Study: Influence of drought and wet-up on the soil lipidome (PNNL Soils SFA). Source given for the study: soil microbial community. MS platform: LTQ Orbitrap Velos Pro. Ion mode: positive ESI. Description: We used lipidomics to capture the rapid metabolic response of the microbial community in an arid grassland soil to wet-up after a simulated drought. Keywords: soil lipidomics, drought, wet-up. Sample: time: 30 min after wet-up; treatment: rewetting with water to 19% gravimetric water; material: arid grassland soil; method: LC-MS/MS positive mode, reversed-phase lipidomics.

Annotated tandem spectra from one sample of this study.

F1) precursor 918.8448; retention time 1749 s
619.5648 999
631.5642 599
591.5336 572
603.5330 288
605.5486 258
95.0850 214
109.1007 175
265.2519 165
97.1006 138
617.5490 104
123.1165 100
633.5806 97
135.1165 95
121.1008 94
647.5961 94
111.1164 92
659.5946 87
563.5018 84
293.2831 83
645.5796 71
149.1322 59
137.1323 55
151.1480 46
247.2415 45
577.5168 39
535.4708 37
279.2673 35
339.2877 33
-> Lipid: TG 55:2 (C58H108O6, [M+NH4]+).
Peak formulas, by exact mass: 95.0850: C7H11+; 97.1006: C7H13+; 109.1007: C8H13+; 111.1164: C8H15+; 121.1008: C9H13+; 123.1165: C9H15+; 135.1165: C10H15+; 137.1323: C10H17+; 149.1322: C11H17+; 151.1480: C11H19+; 247.2415: C18H31+; 265.2519: C18H33O+; 293.2831: C20H37O+; 563.5018: C36H67O4+; 591.5336: C38H71O4+; 603.5330: C39H71O4+; 605.5486: C39H73O4+; 617.5490: C40H73O4+; 619.5648: C40H75O4+; 631.5642: C41H75O4+; 633.5806: C41H77O4+; 645.5796: C42H77O4+; 647.5961: C42H79O4+; 659.5946: C43H79O4+

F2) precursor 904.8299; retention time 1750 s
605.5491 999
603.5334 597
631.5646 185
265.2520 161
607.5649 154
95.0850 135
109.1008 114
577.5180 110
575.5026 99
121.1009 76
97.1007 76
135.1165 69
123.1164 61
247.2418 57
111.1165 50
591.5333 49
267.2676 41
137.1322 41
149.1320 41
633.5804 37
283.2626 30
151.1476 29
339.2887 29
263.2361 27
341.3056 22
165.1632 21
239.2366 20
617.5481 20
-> triacylglycerol; TG 54:2; C57H106O6; [M+NH4]+.
Peak formulas, by exact mass: 95.0850: C7H11+; 97.1007: C7H13+; 109.1008: C8H13+; 111.1165: C8H15+; 121.1009: C9H13+; 123.1164: C9H15+; 135.1165: C10H15+; 137.1322: C10H17+; 149.1320: C11H17+; 247.2418: C18H31+; 265.2520: C18H33O+; 267.2676: C18H35O+; 575.5026: C37H67O4+; 577.5180: C37H69O4+; 591.5333: C38H71O4+; 603.5334: C39H71O4+; 605.5491: C39H73O4+; 607.5649: C39H75O4+; 631.5646: C41H75O4+

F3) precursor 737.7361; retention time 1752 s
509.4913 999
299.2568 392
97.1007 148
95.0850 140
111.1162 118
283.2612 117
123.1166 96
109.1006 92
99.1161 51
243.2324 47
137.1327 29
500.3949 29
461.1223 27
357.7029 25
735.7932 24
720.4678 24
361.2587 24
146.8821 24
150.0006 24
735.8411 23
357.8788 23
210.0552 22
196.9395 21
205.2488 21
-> Composition C48H97O4+; not identified further.
Peak formulas, by exact mass: 95.0850: C7H11+; 97.1007: C7H13+; 99.1161: C7H15+; 109.1006: C8H13+; 111.1162: C8H15+; 123.1166: C9H15+; 243.2324: C15H31O2+; 283.2612: C18H35O2+; 299.2568: C18H35O3+; 509.4913: C33H65O3+

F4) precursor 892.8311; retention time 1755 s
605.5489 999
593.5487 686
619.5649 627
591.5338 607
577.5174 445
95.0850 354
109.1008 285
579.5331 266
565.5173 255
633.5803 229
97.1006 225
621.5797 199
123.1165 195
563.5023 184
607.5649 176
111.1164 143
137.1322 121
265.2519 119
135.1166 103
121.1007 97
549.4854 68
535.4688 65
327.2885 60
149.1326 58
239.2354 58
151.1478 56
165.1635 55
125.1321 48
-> [M+NH4]+ of TG 53:1, C56H106O6 (rule-based lipid annotation).
Peak formulas, by exact mass: 95.0850: C7H11+; 97.1006: C7H13+; 109.1008: C8H13+; 111.1164: C8H15+; 121.1007: C9H13+; 123.1165: C9H15+; 125.1321: C9H17+; 135.1166: C10H15+; 137.1322: C10H17+; 149.1326: C11H17+; 151.1478: C11H19+; 165.1635: C12H21+; 239.2354: C16H31O+; 265.2519: C18H33O+; 327.2885: C20H39O3+; 535.4688: C34H63O4+; 549.4854: C35H65O4+; 563.5023: C36H67O4+; 565.5173: C36H69O4+; 577.5174: C37H69O4+; 579.5331: C37H71O4+; 591.5338: C38H71O4+; 593.5487: C38H73O4+; 605.5489: C39H73O4+; 607.5649: C39H75O4+; 619.5649: C40H75O4+; 621.5797: C40H77O4+; 633.5803: C41H77O4+

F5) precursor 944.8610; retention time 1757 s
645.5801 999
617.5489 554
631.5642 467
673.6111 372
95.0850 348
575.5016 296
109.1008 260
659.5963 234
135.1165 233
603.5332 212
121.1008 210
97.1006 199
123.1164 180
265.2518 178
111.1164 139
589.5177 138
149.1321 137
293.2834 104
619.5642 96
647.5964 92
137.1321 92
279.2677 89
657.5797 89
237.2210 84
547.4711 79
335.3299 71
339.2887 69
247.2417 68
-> Level 3: TG 57:3 | C60H110O6 | [M+NH4]+.
Peak formulas, by exact mass: 95.0850: C7H11+; 97.1006: C7H13+; 109.1008: C8H13+; 111.1164: C8H15+; 121.1008: C9H13+; 123.1164: C9H15+; 135.1165: C10H15+; 137.1321: C10H17+; 149.1321: C11H17+; 237.2210: C16H29O+; 247.2417: C18H31+; 265.2518: C18H33O+; 279.2677: C19H35O+; 293.2834: C20H37O+; 335.3299: C23H43O+; 339.2887: C21H39O3+; 547.4711: C35H63O4+; 575.5016: C37H67O4+; 589.5177: C38H69O4+; 603.5332: C39H71O4+; 617.5489: C40H73O4+; 619.5642: C40H75O4+; 631.5642: C41H75O4+; 645.5801: C42H77O4+; 647.5964: C42H79O4+; 657.5797: C43H77O4+; 659.5963: C43H79O4+; 673.6111: C44H81O4+

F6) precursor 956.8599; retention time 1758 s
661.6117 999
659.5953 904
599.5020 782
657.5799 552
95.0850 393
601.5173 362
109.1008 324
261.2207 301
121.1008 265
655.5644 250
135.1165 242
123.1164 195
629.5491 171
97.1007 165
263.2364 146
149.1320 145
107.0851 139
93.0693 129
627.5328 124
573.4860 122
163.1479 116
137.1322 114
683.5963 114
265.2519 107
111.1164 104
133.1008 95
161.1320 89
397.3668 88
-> triacylglycerol; TG 58:4; C61H110O6; [M+NH4]+.
Peak formulas, by exact mass: 93.0693: C7H9+; 95.0850: C7H11+; 97.1007: C7H13+; 107.0851: C8H11+; 109.1008: C8H13+; 111.1164: C8H15+; 121.1008: C9H13+; 123.1164: C9H15+; 133.1008: C10H13+; 135.1165: C10H15+; 137.1322: C10H17+; 149.1320: C11H17+; 161.1320: C12H17+; 163.1479: C12H19+; 261.2207: C18H29O+; 263.2364: C18H31O+; 265.2519: C18H33O+; 397.3668: C25H49O3+; 573.4860: C37H65O4+; 599.5020: C39H67O4+; 601.5173: C39H69O4+; 627.5328: C41H71O4+; 629.5491: C41H73O4+; 655.5644: C43H75O4+; 657.5799: C43H77O4+; 659.5953: C43H79O4+; 661.6117: C43H81O4+; 683.5963: C45H79O4+

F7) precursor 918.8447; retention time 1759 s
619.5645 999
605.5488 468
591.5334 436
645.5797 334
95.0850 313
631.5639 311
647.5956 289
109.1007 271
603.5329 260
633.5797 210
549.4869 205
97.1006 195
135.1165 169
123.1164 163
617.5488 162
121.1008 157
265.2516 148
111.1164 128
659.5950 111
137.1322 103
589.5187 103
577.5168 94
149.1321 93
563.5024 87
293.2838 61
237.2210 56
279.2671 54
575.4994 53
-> triacylglycerol; TG 55:2; C58H108O6; [M+NH4]+.
Peak formulas, by exact mass: 95.0850: C7H11+; 97.1006: C7H13+; 109.1007: C8H13+; 111.1164: C8H15+; 121.1008: C9H13+; 123.1164: C9H15+; 135.1165: C10H15+; 137.1322: C10H17+; 149.1321: C11H17+; 237.2210: C16H29O+; 265.2516: C18H33O+; 279.2671: C19H35O+; 293.2838: C20H37O+; 549.4869: C35H65O4+; 563.5024: C36H67O4+; 575.4994: C37H67O4+; 577.5168: C37H69O4+; 589.5187: C38H69O4+; 591.5334: C38H71O4+; 603.5329: C39H71O4+; 605.5488: C39H73O4+; 617.5488: C40H73O4+; 619.5645: C40H75O4+; 631.5639: C41H75O4+; 633.5797: C41H77O4+; 645.5797: C42H77O4+; 647.5956: C42H79O4+; 659.5950: C43H79O4+

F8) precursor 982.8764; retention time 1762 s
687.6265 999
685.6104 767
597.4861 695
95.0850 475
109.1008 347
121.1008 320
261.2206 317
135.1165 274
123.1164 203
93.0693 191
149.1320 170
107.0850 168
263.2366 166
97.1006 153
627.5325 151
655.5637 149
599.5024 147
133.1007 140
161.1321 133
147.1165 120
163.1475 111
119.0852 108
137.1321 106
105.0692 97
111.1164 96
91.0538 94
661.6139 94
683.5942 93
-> Lipid: TG 60:5 (C63H112O6, [M+NH4]+).
Peak formulas, by exact mass: 91.0538: C7H7+; 93.0693: C7H9+; 95.0850: C7H11+; 97.1006: C7H13+; 105.0692: C8H9+; 107.0850: C8H11+; 109.1008: C8H13+; 111.1164: C8H15+; 119.0852: C9H11+; 121.1008: C9H13+; 123.1164: C9H15+; 133.1007: C10H13+; 135.1165: C10H15+; 137.1321: C10H17+; 147.1165: C11H15+; 149.1320: C11H17+; 161.1321: C12H17+; 163.1475: C12H19+; 261.2206: C18H29O+; 263.2366: C18H31O+; 597.4861: C39H65O4+; 599.5024: C39H67O4+; 627.5325: C41H71O4+; 655.5637: C43H75O4+; 683.5942: C45H79O4+; 685.6104: C45H81O4+; 687.6265: C45H83O4+

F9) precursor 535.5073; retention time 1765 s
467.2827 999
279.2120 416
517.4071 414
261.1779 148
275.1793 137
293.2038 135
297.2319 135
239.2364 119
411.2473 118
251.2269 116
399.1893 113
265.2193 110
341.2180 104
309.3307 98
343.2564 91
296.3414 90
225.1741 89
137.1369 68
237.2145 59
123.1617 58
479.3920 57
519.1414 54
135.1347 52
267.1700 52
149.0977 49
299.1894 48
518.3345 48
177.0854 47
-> Not annotated.

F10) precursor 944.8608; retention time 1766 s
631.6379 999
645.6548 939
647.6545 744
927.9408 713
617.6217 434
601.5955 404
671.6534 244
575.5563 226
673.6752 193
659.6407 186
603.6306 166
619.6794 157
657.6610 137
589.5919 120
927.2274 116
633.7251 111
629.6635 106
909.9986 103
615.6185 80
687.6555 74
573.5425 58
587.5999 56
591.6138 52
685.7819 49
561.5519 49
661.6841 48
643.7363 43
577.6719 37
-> Composition C60H114NO6+; not identified further. Class: Glycerolipids.
Peak formulas, by exact mass: 573.5425: C35H73O5+; 589.5919: C40H77O2+; 617.6217: C42H81O2+; 631.6379: C43H83O2+; 633.7251: C45H93+; 645.6548: C44H85O2+; 661.6841: C45H89O2+; 671.6534: C42H87O5+

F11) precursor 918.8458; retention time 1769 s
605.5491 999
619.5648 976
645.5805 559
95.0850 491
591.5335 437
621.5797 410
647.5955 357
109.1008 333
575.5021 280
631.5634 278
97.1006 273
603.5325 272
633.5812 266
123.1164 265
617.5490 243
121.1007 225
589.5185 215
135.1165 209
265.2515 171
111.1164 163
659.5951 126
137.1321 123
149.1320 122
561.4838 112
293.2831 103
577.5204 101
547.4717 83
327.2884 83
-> Lipid: TG 55:2 (C58H108O6, [M+NH4]+).
Peak formulas, by exact mass: 95.0850: C7H11+; 97.1006: C7H13+; 109.1008: C8H13+; 111.1164: C8H15+; 121.1007: C9H13+; 123.1164: C9H15+; 135.1165: C10H15+; 137.1321: C10H17+; 149.1320: C11H17+; 265.2515: C18H33O+; 293.2831: C20H37O+; 327.2884: C20H39O3+; 547.4717: C35H63O4+; 561.4838: C36H65O4+; 575.5021: C37H67O4+; 589.5185: C38H69O4+; 591.5335: C38H71O4+; 603.5325: C39H71O4+; 605.5491: C39H73O4+; 617.5490: C40H73O4+; 619.5648: C40H75O4+; 621.5797: C40H77O4+; 631.5634: C41H75O4+; 633.5812: C41H77O4+; 645.5805: C42H77O4+; 647.5955: C42H79O4+; 659.5951: C43H79O4+

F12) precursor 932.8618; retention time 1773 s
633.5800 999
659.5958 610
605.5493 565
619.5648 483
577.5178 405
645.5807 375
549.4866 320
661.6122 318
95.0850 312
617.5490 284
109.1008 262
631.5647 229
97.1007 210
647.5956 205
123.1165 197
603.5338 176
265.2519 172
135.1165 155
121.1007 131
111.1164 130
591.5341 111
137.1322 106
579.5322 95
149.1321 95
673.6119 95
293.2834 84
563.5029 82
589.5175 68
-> Level 3: TG 56:2 | C59H110O6 | [M+NH4]+.
Peak formulas, by exact mass: 95.0850: C7H11+; 97.1007: C7H13+; 109.1008: C8H13+; 111.1164: C8H15+; 121.1007: C9H13+; 123.1165: C9H15+; 135.1165: C10H15+; 137.1322: C10H17+; 149.1321: C11H17+; 265.2519: C18H33O+; 293.2834: C20H37O+; 549.4866: C35H65O4+; 563.5029: C36H67O4+; 577.5178: C37H69O4+; 579.5322: C37H71O4+; 589.5175: C38H69O4+; 591.5341: C38H71O4+; 603.5338: C39H71O4+; 605.5493: C39H73O4+; 617.5490: C40H73O4+; 619.5648: C40H75O4+; 631.5647: C41H75O4+; 633.5800: C41H77O4+; 645.5807: C42H77O4+; 647.5956: C42H79O4+; 659.5958: C43H79O4+; 661.6122: C43H81O4+; 673.6119: C44H81O4+

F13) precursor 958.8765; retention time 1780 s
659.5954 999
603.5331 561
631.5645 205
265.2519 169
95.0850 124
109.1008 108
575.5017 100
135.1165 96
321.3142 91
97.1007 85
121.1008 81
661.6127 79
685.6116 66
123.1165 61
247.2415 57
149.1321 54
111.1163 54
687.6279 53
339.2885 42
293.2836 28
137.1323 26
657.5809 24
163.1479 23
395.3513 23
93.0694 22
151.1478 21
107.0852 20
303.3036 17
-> Level 3: TG 58:3 | C61H112O6 | [M+NH4]+. Sum composition; the individual chains are not resolved.
Peak formulas, by exact mass: 95.0850: C7H11+; 97.1007: C7H13+; 109.1008: C8H13+; 111.1163: C8H15+; 121.1008: C9H13+; 123.1165: C9H15+; 135.1165: C10H15+; 149.1321: C11H17+; 247.2415: C18H31+; 265.2519: C18H33O+; 321.3142: C22H41O+; 339.2885: C21H39O3+; 575.5017: C37H67O4+; 603.5331: C39H71O4+; 631.5645: C41H75O4+; 659.5954: C43H79O4+; 661.6127: C43H81O4+; 685.6116: C45H81O4+; 687.6279: C45H83O4+

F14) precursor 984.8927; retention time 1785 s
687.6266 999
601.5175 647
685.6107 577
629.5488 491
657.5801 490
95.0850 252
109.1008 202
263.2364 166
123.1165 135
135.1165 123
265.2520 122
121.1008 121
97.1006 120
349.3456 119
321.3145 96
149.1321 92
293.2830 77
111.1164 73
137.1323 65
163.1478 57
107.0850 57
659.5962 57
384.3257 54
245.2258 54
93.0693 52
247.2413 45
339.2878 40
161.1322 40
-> Lipid: TG 60:4 (C63H114O6, [M+NH4]+).
Peak formulas, by exact mass: 93.0693: C7H9+; 95.0850: C7H11+; 97.1006: C7H13+; 107.0850: C8H11+; 109.1008: C8H13+; 111.1164: C8H15+; 121.1008: C9H13+; 123.1165: C9H15+; 135.1165: C10H15+; 137.1323: C10H17+; 149.1321: C11H17+; 163.1478: C12H19+; 245.2258: C18H29+; 247.2413: C18H31+; 263.2364: C18H31O+; 265.2520: C18H33O+; 293.2830: C20H37O+; 321.3145: C22H41O+; 349.3456: C24H45O+; 384.3257: C26H42NO+; 601.5175: C39H69O4+; 629.5488: C41H73O4+; 657.5801: C43H77O4+; 659.5962: C43H79O4+; 685.6107: C45H81O4+; 687.6266: C45H83O4+

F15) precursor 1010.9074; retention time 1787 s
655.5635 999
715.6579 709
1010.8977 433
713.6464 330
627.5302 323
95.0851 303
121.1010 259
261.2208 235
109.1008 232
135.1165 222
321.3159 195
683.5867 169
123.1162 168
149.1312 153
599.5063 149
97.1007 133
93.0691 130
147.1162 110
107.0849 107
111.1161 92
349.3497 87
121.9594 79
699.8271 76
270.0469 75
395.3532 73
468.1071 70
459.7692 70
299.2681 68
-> [M+NH4]+ of TG 62:5, C65H116O6 (rule-based lipid annotation). Only the total of carbons and double bonds is known.
Peak formulas, by exact mass: 93.0691: C7H9+; 95.0851: C7H11+; 97.1007: C7H13+; 107.0849: C8H11+; 109.1008: C8H13+; 111.1161: C8H15+; 121.1010: C9H13+; 123.1162: C9H15+; 135.1165: C10H15+; 147.1162: C11H15+; 149.1312: C11H17+; 261.2208: C18H29O+; 627.5302: C41H71O4+; 655.5635: C43H75O4+; 715.6579: C47H87O4+; 1010.8977: C65H120NO6+ (precursor)

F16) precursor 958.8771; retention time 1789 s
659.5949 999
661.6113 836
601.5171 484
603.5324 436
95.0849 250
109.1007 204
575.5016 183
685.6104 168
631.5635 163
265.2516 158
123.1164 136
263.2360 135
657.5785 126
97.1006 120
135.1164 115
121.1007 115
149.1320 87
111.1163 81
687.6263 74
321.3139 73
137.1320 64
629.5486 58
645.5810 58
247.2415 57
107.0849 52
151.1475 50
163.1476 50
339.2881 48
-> [M+NH4]+ of TG 58:3, C61H112O6 (rule-based lipid annotation).
Peak formulas, by exact mass: 95.0849: C7H11+; 97.1006: C7H13+; 107.0849: C8H11+; 109.1007: C8H13+; 111.1163: C8H15+; 121.1007: C9H13+; 123.1164: C9H15+; 135.1164: C10H15+; 137.1320: C10H17+; 149.1320: C11H17+; 151.1475: C11H19+; 163.1476: C12H19+; 247.2415: C18H31+; 263.2360: C18H31O+; 265.2516: C18H33O+; 321.3139: C22H41O+; 339.2881: C21H39O3+; 575.5016: C37H67O4+; 601.5171: C39H69O4+; 603.5324: C39H71O4+; 629.5486: C41H73O4+; 631.5635: C41H75O4+; 645.5810: C42H77O4+; 657.5785: C43H77O4+; 659.5949: C43H79O4+; 661.6113: C43H81O4+; 685.6104: C45H81O4+; 687.6263: C45H83O4+

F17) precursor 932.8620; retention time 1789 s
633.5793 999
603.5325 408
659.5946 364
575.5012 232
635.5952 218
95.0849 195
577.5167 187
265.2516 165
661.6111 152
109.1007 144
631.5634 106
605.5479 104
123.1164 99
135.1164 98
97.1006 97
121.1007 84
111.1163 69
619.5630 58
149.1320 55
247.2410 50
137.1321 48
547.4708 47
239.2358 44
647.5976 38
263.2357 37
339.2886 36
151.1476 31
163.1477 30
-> triacylglycerol; TG 56:2; C59H110O6; [M+NH4]+.
Peak formulas, by exact mass: 95.0849: C7H11+; 97.1006: C7H13+; 109.1007: C8H13+; 111.1163: C8H15+; 121.1007: C9H13+; 123.1164: C9H15+; 135.1164: C10H15+; 137.1321: C10H17+; 149.1320: C11H17+; 239.2358: C16H31O+; 247.2410: C18H31+; 265.2516: C18H33O+; 547.4708: C35H63O4+; 575.5012: C37H67O4+; 577.5167: C37H69O4+; 603.5325: C39H71O4+; 605.5479: C39H73O4+; 619.5630: C40H75O4+; 631.5634: C41H75O4+; 633.5793: C41H77O4+; 635.5952: C41H79O4+; 659.5946: C43H79O4+; 661.6111: C43H81O4+

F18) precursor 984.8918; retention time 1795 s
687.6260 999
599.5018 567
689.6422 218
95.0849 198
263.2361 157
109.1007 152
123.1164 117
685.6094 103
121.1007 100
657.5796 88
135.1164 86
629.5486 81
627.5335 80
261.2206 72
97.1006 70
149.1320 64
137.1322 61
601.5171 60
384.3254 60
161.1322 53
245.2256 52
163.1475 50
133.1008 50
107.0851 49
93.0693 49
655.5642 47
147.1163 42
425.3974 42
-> Level 3: TG 60:4 | C63H114O6 | [M+NH4]+. Sum composition; the individual chains are not resolved.
Peak formulas, by exact mass: 93.0693: C7H9+; 95.0849: C7H11+; 97.1006: C7H13+; 107.0851: C8H11+; 109.1007: C8H13+; 121.1007: C9H13+; 123.1164: C9H15+; 133.1008: C10H13+; 135.1164: C10H15+; 137.1322: C10H17+; 147.1163: C11H15+; 149.1320: C11H17+; 161.1322: C12H17+; 163.1475: C12H19+; 245.2256: C18H29+; 261.2206: C18H29O+; 263.2361: C18H31O+; 384.3254: C26H42NO+; 425.3974: C27H53O3+; 599.5018: C39H67O4+; 601.5171: C39H69O4+; 627.5335: C41H71O4+; 629.5486: C41H73O4+; 655.5642: C43H75O4+; 657.5796: C43H77O4+; 685.6094: C45H81O4+; 687.6260: C45H83O4+; 689.6422: C45H85O4+

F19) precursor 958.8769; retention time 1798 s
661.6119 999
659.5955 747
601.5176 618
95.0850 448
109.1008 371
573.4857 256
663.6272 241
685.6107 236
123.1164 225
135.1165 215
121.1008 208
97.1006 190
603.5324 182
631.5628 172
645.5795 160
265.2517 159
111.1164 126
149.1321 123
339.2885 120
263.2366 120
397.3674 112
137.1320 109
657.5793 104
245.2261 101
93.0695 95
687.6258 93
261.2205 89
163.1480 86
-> triacylglycerol; TG 58:3; C61H112O6; [M+NH4]+.
Peak formulas, by exact mass: 93.0695: C7H9+; 95.0850: C7H11+; 97.1006: C7H13+; 109.1008: C8H13+; 111.1164: C8H15+; 121.1008: C9H13+; 123.1164: C9H15+; 135.1165: C10H15+; 137.1320: C10H17+; 149.1321: C11H17+; 163.1480: C12H19+; 245.2261: C18H29+; 261.2205: C18H29O+; 263.2366: C18H31O+; 265.2517: C18H33O+; 339.2885: C21H39O3+; 397.3674: C25H49O3+; 573.4857: C37H65O4+; 601.5176: C39H69O4+; 603.5324: C39H71O4+; 631.5628: C41H75O4+; 645.5795: C42H77O4+; 657.5793: C43H77O4+; 659.5955: C43H79O4+; 661.6119: C43H81O4+; 663.6272: C43H83O4+; 685.6107: C45H81O4+; 687.6258: C45H83O4+

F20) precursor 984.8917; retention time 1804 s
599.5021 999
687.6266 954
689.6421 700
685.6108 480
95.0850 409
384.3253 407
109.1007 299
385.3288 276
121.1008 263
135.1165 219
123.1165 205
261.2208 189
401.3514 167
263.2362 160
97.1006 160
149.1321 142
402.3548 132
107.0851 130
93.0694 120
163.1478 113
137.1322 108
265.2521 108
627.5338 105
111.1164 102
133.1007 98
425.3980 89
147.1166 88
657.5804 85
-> Composition C63H118NO6+; not identified further. Class: Glycerolipids.
Peak formulas, by exact mass: 93.0694: C7H9+; 95.0850: C7H11+; 97.1006: C7H13+; 107.0851: C8H11+; 109.1007: C8H13+; 111.1164: C8H15+; 121.1008: C9H13+; 123.1165: C9H15+; 133.1007: C10H13+; 135.1165: C10H15+; 137.1322: C10H17+; 147.1166: C11H15+; 149.1321: C11H17+; 163.1478: C12H19+; 261.2208: C18H29O+; 263.2362: C18H31O+; 265.2521: C18H33O+; 384.3253: C26H42NO+; 385.3288: C23H45O4+; 402.3548: C23H48NO4+; 425.3980: C27H53O3+; 599.5021: C39H67O4+; 627.5338: C41H71O4+; 657.5804: C43H77O4+; 685.6108: C45H81O4+; 687.6266: C45H83O4+; 689.6421: C45H85O4+

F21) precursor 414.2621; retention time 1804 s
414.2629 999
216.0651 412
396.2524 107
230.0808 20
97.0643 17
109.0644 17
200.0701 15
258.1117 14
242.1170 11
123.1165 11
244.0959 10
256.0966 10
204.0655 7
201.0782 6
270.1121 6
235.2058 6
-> Likely formula C25H35NO4 ([M+H]+, ion C25H36NO4+).
Peak formulas, by exact mass: 97.0643: C6H9O+; 109.0644: C7H9O+; 216.0651: C12H10NO3+; 230.0808: C13H12NO3+; 396.2524: C25H34NO3+ (H2O lost); 414.2629: C25H36NO4+ (precursor)
Possible structures for C25H35NO4 [M+H]+ (probability): CCC(C)CC(C)CCC1CCCC(c2c(O)c(-c3ccc(O)cc3)c[nH]c2=O)O1 (21%); CCC(C)CC(C)CCC1CCCC(c2c(O)c(-c3ccccc3)cn(O)c2=O)O1 (in silico) (4%); something else (75%)

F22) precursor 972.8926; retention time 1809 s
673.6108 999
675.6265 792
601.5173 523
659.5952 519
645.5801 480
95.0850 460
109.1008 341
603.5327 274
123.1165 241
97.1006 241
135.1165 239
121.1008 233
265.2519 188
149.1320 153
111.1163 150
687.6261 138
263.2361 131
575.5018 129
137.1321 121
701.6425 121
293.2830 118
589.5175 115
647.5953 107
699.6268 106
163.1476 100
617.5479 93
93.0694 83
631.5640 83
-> Lipid: TG 59:3 (C62H114O6, [M+NH4]+).
Peak formulas, by exact mass: 93.0694: C7H9+; 95.0850: C7H11+; 97.1006: C7H13+; 109.1008: C8H13+; 111.1163: C8H15+; 121.1008: C9H13+; 123.1165: C9H15+; 135.1165: C10H15+; 137.1321: C10H17+; 149.1320: C11H17+; 163.1476: C12H19+; 263.2361: C18H31O+; 265.2519: C18H33O+; 293.2830: C20H37O+; 575.5018: C37H67O4+; 589.5175: C38H69O4+; 601.5173: C39H69O4+; 603.5327: C39H71O4+; 617.5479: C40H73O4+; 631.5640: C41H75O4+; 645.5801: C42H77O4+; 647.5953: C42H79O4+; 659.5952: C43H79O4+; 673.6108: C44H81O4+; 675.6265: C44H83O4+; 687.6261: C45H83O4+; 699.6268: C46H83O4+; 701.6425: C46H85O4+
